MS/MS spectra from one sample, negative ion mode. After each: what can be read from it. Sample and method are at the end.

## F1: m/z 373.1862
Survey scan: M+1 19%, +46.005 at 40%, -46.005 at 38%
284.3480:138 268.8575:140 113.0613:177[C6H9O2-] 95.0511:157[C6H7O-] 87.0089:319[C3H3O3-] 59.0138:999[C2H3O2-]
The ion is C18H29O8-. Observed at 11.5 min. Collision energy 30.

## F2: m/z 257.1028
257.1040:999[C12H17O6- precursor] 215.0916:447[C10H15O5- (loss of C2H2O)] 210.8838:433 183.8663:374 153.0919:580[C9H13O2-] 87.0087:496[C3H3O3-] 73.0298:437[C3H5O2-] 63.0373:430
The ion is C12H17O6-. Observed at 11.5 min. Collision energy 30.

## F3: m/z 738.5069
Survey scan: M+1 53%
303.2345:141 289.2165:226[C19H29O2-] 283.2660:454 277.2182:230[C18H29O2-] 275.2011:999[C18H27O2-]
Ion C41H73NO8P-, likely [M-H]- of C41H74NO8P; structure open. Likely class: Glycerophospholipids. Observed at 11.5 min. Collision energy 30.

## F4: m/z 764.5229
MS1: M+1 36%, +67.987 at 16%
764.5184:142[C43H75NO8P- precursor] 305.2489:141[C20H33O2-] 304.2375:134 303.2324:999[C20H31O2-] 293.6904:100 281.2485:896[C18H33O2-] 277.7527:104 95.1079:98
Ion C43H75NO8P-, likely [M-H]- of C43H76NO8P; structure open. Likely class: Glycerophospholipids. Observed at 11.5 min. Collision energy 30.

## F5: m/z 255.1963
255.1973:999[C15H27O3- precursor] 142.1293:55 88.0578:54 87.0455:51[C4H7O2-] 87.0089:67[C3H3O3-]
The ion is C15H27O3-. Observed at 11.5 min. Collision energy 30.

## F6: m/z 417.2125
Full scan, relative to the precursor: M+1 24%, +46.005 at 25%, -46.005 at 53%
143.9740:117 73.0297:122[C3H5O2-] 59.0138:999[C2H3O2-] 57.0348:115[C3H5O-]
The ion is C20H33O9-. Observed at 11.5 min. Collision energy 30.

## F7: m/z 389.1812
329.1645:89 261.1821:55 87.0092:92[C3H3O3-] 84.0547:55 59.0139:999[C2H3O2-]
The ion is C18H29O9-. Observed at 11.5 min. Collision energy 30.

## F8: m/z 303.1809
111.0464:236 87.0084:494[C3H3O3-] 73.9218:210 59.0139:999[C2H3O2-]
The ion is C15H27O6-. Observed at 11.5 min. Collision energy 30.

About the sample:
Species: Caenorhabditis elegans
Acquired on: Thermo Orbitrap ID-X Tribrid
Preparation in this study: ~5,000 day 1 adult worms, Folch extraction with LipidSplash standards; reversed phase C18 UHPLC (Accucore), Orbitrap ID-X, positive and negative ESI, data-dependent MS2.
Medium: NGM plates with OP50, 51 mM NaCl
Genotype: wild type
Method: negative mode lipidomics, C18
Material: whole worms (day 1 adults)
Time: day 1 adult
Title: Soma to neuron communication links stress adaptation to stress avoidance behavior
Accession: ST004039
